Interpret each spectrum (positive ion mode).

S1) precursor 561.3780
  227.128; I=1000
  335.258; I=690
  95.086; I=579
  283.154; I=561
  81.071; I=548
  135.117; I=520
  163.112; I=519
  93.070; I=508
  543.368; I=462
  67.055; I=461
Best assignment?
Ion formula C33H53O7+; adduct and structure open. Estimated probability 0.96. Energy setting: 27.5.
Peak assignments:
543.368 C33H51O6+ (H2O lost)
335.258 C21H35O3+
283.154 C15H23O5+
227.128 C12H19O4+
163.112 C11H15O+
135.117 C10H15+
95.086 C7H11+
93.070 C7H9+
81.071 C6H9+
67.055 C5H7+

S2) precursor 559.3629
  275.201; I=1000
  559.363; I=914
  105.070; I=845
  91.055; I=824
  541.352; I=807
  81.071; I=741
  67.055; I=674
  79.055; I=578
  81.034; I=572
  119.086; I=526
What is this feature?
Tentative composition C33H51O7+. Estimated probability 0.81. Energy setting: 27.5.
Peak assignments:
559.363 C33H51O7+ precursor
541.352 C33H49O6+ (H2O lost)
275.201 C18H27O2+
119.086 C9H11+
105.070 C8H9+
91.055 C7H7+
81.071 C6H9+
81.034 C5H5O+
79.055 C6H7+
67.055 C5H7+

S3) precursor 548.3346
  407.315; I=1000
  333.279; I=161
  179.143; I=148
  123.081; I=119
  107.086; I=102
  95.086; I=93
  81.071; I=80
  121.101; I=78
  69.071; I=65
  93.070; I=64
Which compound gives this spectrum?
Ion formula C27H51NO8P+; adduct and structure open. Likely class: Glycerophospholipids. Estimated probability 1.00. Energy setting: 27.5.
Peak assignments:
407.315 C25H43O4+ (C2H8NO4P lost)
333.279 C22H37O2+
179.143 C12H19O+
123.081 C8H11O+
121.101 C9H13+
107.086 C8H11+
95.086 C7H11+
93.070 C7H9+
81.071 C6H9+
69.071 C5H9+

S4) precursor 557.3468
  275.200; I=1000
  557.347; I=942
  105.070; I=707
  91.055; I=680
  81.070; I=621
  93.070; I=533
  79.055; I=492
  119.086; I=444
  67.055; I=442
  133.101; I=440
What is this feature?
Ion formula C33H49O7+; adduct and structure open. Estimated probability 0.97. Energy setting: 27.5.
Peak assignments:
557.347 C33H49O7+ precursor
275.200 C18H27O2+
133.101 C10H13+
119.086 C9H11+
105.070 C8H9+
93.070 C7H9+
91.055 C7H7+
81.070 C6H9+
79.055 C6H7+
67.055 C5H7+

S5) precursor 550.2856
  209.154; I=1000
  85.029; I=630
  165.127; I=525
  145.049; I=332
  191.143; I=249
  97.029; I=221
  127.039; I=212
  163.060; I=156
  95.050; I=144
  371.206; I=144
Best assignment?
Level 3: related to the [M+NH4]+ ion of jasminoside R, CC1=C(C(=O)OC2OC(COC3OC(CO)C(O)C(O)C3O)C(O)C(O)C2O)C(C)(C)CC=C1, with +C3H6 (+42.0470 Da). (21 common, 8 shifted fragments) So [M+NH4]+ of C25H40O12. The formula is firmer than the structure. Energy setting: 27.5.
Peak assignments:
371.206 C19H31O7+ (C6H13NO5 lost)
209.154 C13H21O2+
191.143 C13H19O+
165.127 C11H17O+
163.060 C6H11O5+
145.049 C6H9O4+
127.039 C6H7O3+
97.029 C5H5O2+
95.050 C6H7O+
85.029 C4H5O2+

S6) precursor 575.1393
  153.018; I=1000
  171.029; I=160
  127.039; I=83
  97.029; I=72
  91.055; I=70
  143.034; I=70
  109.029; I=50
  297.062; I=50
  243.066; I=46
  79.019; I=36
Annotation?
Likely formula C27H26O14 ([M+H]+, ion C27H27O14+). Estimated probability 0.93. Energy setting: 27.5.
Peak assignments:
243.066 C14H11O4+
171.029 C7H7O5+
153.018 C7H5O4+
143.034 C6H7O4+
127.039 C6H7O3+
109.029 C6H5O2+
97.029 C5H5O2+
91.055 C7H7+

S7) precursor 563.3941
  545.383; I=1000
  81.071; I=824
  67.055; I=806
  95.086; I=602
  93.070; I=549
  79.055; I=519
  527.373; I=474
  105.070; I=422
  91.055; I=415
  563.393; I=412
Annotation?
Ion formula C33H55O7+; adduct and structure open. Estimated probability 0.96. Energy setting: 27.5.
Peak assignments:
563.393 C33H55O7+ precursor
545.383 C33H53O6+ (H2O lost)
527.373 C33H51O5+ (2 H2O lost)
105.070 C8H9+
95.086 C7H11+
93.070 C7H9+
91.055 C7H7+
81.071 C6H9+
79.055 C6H7+
67.055 C5H7+

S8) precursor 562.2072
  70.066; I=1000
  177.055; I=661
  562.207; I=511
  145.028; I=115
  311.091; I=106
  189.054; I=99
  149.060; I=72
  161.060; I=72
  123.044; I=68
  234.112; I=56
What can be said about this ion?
Unassigned. Energy setting: 27.5.

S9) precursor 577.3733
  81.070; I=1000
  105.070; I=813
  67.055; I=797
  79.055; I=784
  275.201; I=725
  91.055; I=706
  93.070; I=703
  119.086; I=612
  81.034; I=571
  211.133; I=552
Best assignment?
Ion formula C33H53O8+; adduct and structure open. Estimated probability 0.96. Energy setting: 27.5.
Peak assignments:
275.201 C18H27O2+
211.133 C12H19O3+
119.086 C9H11+
105.070 C8H9+
93.070 C7H9+
91.055 C7H7+
81.070 C6H9+
81.034 C5H5O+
79.055 C6H7+
67.055 C5H7+

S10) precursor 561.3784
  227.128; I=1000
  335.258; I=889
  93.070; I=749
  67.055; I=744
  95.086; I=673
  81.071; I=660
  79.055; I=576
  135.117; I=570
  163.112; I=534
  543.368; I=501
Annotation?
Ion formula C33H53O7+; adduct and structure open. Estimated probability 0.96. Energy setting: 27.5.
Peak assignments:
543.368 C33H51O6+ (H2O lost)
335.258 C21H35O3+
227.128 C12H19O4+
163.112 C11H15O+
135.117 C10H15+
95.086 C7H11+
93.070 C7H9+
81.071 C6H9+
79.055 C6H7+
67.055 C5H7+

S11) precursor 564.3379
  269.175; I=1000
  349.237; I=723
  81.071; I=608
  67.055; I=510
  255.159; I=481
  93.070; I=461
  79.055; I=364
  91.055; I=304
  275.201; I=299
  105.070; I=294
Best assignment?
Likely formula C27H46O11 ([M+NH4]+, ion C27H50NO11+). Estimated probability 0.95. Energy setting: 27.5.
Peak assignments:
275.201 C18H27O2+
269.175 C15H25O4+
255.159 C14H23O4+
105.070 C8H9+
93.070 C7H9+
91.055 C7H7+
81.071 C6H9+
79.055 C6H7+
67.055 C5H7+

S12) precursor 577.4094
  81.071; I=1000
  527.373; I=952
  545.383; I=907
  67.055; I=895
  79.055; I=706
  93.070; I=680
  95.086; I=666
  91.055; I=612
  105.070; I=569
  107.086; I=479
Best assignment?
Likely formula C34H56O7 ([M+H]+, ion C34H57O7+). Estimated probability 0.76. Energy setting: 27.5.
Peak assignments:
545.383 C33H53O6+ (CH4O lost)
527.373 C33H51O5+ (CH6O2 lost)
107.086 C8H11+
105.070 C8H9+
95.086 C7H11+
93.070 C7H9+
91.055 C7H7+
81.071 C6H9+
79.055 C6H7+
67.055 C5H7+

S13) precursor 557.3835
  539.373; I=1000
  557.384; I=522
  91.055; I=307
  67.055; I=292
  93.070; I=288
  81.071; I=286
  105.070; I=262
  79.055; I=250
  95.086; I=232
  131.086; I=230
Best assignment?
Ion formula C34H53O6+; adduct and structure open. Estimated probability 1.00. Energy setting: 27.5.
Peak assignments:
557.384 C34H53O6+ precursor
539.373 C34H51O5+ (H2O lost)
131.086 C10H11+
105.070 C8H9+
95.086 C7H11+
93.070 C7H9+
91.055 C7H7+
81.071 C6H9+
79.055 C6H7+
67.055 C5H7+

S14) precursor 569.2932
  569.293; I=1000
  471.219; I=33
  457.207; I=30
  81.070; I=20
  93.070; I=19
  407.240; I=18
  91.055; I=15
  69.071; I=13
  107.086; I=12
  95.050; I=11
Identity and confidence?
Likely formula C27H46O11 ([M+Na]+, ion C27H46NaO11+). Estimated probability 0.92. Energy setting: 27.5.
Peak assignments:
569.293 C27H46NaO11+ precursor
471.219 C21H36NaO10+ (C6H10O lost)
457.207 C22H33O10+ (C5H13NaO lost)
407.240 C21H36NaO6+ (C6H10O5 lost)
107.086 C8H11+
95.050 C6H7O+
93.070 C7H9+
91.055 C7H7+
81.070 C6H9+
69.071 C5H9+

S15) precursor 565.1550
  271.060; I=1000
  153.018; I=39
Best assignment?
Ion formula C26H29O14+; adduct and structure open. Estimated probability 1.00. Energy setting: 27.5.
Peak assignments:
271.060 C15H11O5+

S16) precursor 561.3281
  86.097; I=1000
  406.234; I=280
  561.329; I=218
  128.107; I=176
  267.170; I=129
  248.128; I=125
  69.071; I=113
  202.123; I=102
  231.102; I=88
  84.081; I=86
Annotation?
Likely formula C29H44N4O7 ([M+H]+, ion C29H45N4O7+). Estimated probability 0.97. Energy setting: 27.5.
Peak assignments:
561.329 C29H45N4O7+ precursor
406.234 C21H32N3O5+ (C8H13NO2 lost)
267.170 C14H23N2O3+
248.128 C14H18NO3+
231.102 C14H15O3+
202.123 C13H16NO+
128.107 C7H14NO+
86.097 C5H12N+
84.081 C5H10N+
69.071 C5H9+

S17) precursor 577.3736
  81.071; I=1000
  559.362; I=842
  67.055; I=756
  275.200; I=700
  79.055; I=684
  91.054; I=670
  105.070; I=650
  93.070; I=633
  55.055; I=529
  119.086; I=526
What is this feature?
Ion formula C33H53O8+; adduct and structure open. Estimated probability 0.96. Energy setting: 27.5.
Peak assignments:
559.362 C33H51O7+ (H2O lost)
275.200 C18H27O2+
119.086 C9H11+
105.070 C8H9+
93.070 C7H9+
91.054 C7H7+
81.071 C6H9+
79.055 C6H7+
67.055 C5H7+
55.055 C4H7+

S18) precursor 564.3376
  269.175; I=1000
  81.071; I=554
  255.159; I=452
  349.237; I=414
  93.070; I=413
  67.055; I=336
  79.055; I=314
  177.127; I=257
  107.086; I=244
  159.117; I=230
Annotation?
Likely formula C27H46O11 ([M+NH4]+, ion C27H50NO11+). Estimated probability 0.95. Energy setting: 27.5.
Peak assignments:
269.175 C15H25O4+
255.159 C14H23O4+
177.127 C12H17O+
159.117 C12H15+
107.086 C8H11+
93.070 C7H9+
81.071 C6H9+
79.055 C6H7+
67.055 C5H7+

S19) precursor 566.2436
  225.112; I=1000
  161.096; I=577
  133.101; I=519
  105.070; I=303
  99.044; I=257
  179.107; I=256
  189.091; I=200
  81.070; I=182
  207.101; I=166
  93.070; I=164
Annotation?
Likely formula C24H36O14 ([M+NH4]+, ion C24H40NO14+). Estimated probability 0.97. Energy setting: 27.5.
Peak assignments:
225.112 C12H17O4+
207.101 C12H15O3+
189.091 C12H13O2+
179.107 C11H15O2+
161.096 C11H13O+
133.101 C10H13+
105.070 C8H9+
99.044 C5H7O2+
93.070 C7H9+
81.070 C6H9+

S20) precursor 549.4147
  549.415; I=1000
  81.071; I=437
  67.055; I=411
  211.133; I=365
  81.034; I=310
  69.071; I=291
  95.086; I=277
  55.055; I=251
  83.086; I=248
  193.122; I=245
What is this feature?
Ion formula C33H57O6+; adduct and structure open. Likely class: Glycerolipids. Estimated probability 0.98. Energy setting: 27.5.
Peak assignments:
549.415 C33H57O6+ precursor
211.133 C12H19O3+
193.122 C12H17O2+
95.086 C7H11+
83.086 C6H11+
81.071 C6H9+
81.034 C5H5O+
69.071 C5H9+
67.055 C5H7+
55.055 C4H7+

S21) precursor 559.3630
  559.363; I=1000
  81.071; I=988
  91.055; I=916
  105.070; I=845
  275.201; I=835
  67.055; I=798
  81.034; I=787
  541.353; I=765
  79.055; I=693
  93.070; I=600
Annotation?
Tentative composition C33H51O7+. Estimated probability 0.81. Energy setting: 27.5.
Peak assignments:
559.363 C33H51O7+ precursor
541.353 C33H49O6+ (H2O lost)
275.201 C18H27O2+
105.070 C8H9+
93.070 C7H9+
91.055 C7H7+
81.071 C6H9+
81.034 C5H5O+
79.055 C6H7+
67.055 C5H7+

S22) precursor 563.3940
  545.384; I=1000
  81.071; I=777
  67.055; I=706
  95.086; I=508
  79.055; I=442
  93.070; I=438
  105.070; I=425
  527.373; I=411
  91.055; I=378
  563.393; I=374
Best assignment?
Ion formula C33H55O7+; adduct and structure open. Estimated probability 0.96. Energy setting: 27.5.
Peak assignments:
563.393 C33H55O7+ precursor
545.384 C33H53O6+ (H2O lost)
527.373 C33H51O5+ (2 H2O lost)
105.070 C8H9+
95.086 C7H11+
93.070 C7H9+
91.055 C7H7+
81.071 C6H9+
79.055 C6H7+
67.055 C5H7+

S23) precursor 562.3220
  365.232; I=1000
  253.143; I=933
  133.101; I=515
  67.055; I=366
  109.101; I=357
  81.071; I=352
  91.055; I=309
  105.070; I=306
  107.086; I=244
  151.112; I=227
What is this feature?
Likely formula C27H44O11 ([M+NH4]+, ion C27H48NO11+). Estimated probability 0.99. Energy setting: 27.5.
Peak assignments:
365.232 C21H33O5+ (C6H15NO6 lost)
253.143 C14H21O4+
151.112 C10H15O+
133.101 C10H13+
109.101 C8H13+
107.086 C8H11+
105.070 C8H9+
91.055 C7H7+
81.071 C6H9+
67.055 C5H7+

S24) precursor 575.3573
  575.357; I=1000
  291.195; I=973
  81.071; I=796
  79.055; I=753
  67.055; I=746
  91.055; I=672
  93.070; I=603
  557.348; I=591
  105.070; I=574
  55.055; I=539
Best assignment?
Ion formula C33H51O8+; adduct and structure open. Estimated probability 0.93. Energy setting: 27.5.
Peak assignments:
575.357 C33H51O8+ precursor
557.348 C33H49O7+ (H2O lost)
291.195 C18H27O3+
105.070 C8H9+
93.070 C7H9+
91.055 C7H7+
81.071 C6H9+
79.055 C6H7+
67.055 C5H7+
55.055 C4H7+

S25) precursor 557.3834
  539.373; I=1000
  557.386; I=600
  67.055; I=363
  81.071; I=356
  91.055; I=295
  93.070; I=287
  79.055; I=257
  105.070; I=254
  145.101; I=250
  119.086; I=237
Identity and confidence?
Ion formula C34H53O6+; adduct and structure open. Estimated probability 1.00. Energy setting: 27.5.
Peak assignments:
557.386 C34H53O6+ precursor
539.373 C34H51O5+ (H2O lost)
145.101 C11H13+
119.086 C9H11+
105.070 C8H9+
93.070 C7H9+
91.055 C7H7+
81.071 C6H9+
79.055 C6H7+
67.055 C5H7+

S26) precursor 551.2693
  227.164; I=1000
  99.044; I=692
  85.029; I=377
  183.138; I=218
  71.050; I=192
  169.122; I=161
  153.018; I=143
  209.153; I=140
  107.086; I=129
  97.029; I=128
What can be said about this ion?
Ion formula C25H43O13+; adduct and structure open. Estimated probability 1.00. Energy setting: 27.5.
Peak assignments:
227.164 C13H23O3+
209.153 C13H21O2+
183.138 C11H19O2+
169.122 C10H17O2+
153.018 C7H5O4+
107.086 C8H11+
99.044 C5H7O2+
97.029 C5H5O2+
85.029 C4H5O2+
71.050 C4H7O+

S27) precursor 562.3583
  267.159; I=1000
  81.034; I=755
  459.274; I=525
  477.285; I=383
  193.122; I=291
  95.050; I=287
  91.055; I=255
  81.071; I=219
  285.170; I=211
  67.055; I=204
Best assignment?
Likely formula C28H48O10 ([M+NH4]+, ion C28H52NO10+). Estimated probability 0.98. Energy setting: 27.5.
Peak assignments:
477.285 C27H41O7+ (CH11NO3 lost)
459.274 C27H39O6+ (CH13NO4 lost)
285.170 C15H25O5+
267.159 C15H23O4+
193.122 C12H17O2+
95.050 C6H7O+
91.055 C7H7+
81.071 C6H9+
81.034 C5H5O+
67.055 C5H7+

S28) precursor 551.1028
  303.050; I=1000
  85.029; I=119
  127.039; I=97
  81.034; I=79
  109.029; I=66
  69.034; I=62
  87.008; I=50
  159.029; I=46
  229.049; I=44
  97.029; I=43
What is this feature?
Neutral formula C24H22O15 ([M+H]+); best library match Quercetin 3-O-malonylglucoside, SMILES c12cc(O)cc(O)c1c(=O)c(OC1OC(COC(=O)CC(=O)O)C(O)C(O)C1O)c(-c1ccc(O)c(O)c1)o2. Stereochemistry is not determined. Energy setting: 27.5.
Peak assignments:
303.050 C15H11O7+
229.049 C13H9O4+
159.029 C6H7O5+
127.039 C6H7O3+
109.029 C6H5O2+
97.029 C5H5O2+
87.008 C3H3O3+
85.029 C4H5O2+
81.034 C5H5O+
69.034 C4H5O+

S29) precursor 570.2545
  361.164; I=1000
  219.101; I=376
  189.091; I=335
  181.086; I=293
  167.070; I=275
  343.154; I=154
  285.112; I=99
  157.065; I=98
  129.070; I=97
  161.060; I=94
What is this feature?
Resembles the [M+NH4]+ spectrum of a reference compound (COc1ccc(C2Oc3c(OC)cc(CCCO)cc3C2COC2OC(CO)C(O)C(O)C2O)cc1OC, m/z 554.2596); the precursor differs by +O. 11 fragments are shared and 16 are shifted. That gives C27H36O12 ([M+NH4]+). Likely change: an extra oxygen (hydroxylated or oxidized form). The scaffold is a hypothesis. Energy setting: 27.5.
Peak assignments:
361.164 C20H25O6+
343.154 C20H23O5+
285.112 C17H17O4+
189.091 C12H13O2+
181.086 C10H13O3+
167.070 C9H11O3+
161.060 C10H9O2+
157.065 C11H9O+
129.070 C10H9+

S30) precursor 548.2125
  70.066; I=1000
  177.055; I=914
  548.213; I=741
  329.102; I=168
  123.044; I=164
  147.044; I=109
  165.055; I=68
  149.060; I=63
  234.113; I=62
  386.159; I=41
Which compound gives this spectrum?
Likely formula C27H33NO11 ([M+H]+, ion C27H34NO11+). Likely class: Flavonoids. Estimated probability 0.95. Energy setting: 27.5.
Peak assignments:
548.213 C27H34NO11+ precursor
386.159 C21H24NO6+ (C6H10O5 lost)
329.102 C18H17O6+
234.113 C13H16NO3+
177.055 C10H9O3+
165.055 C9H9O3+
149.060 C9H9O2+
147.044 C9H7O2+
123.044 C7H7O2+
70.066 C4H8N+

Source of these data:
Study organism: Vernicia fordii
Acquired on: Q Exactive
Title: Reference metabolome of Vernicia fordii, several tissues, redundant spectra removed
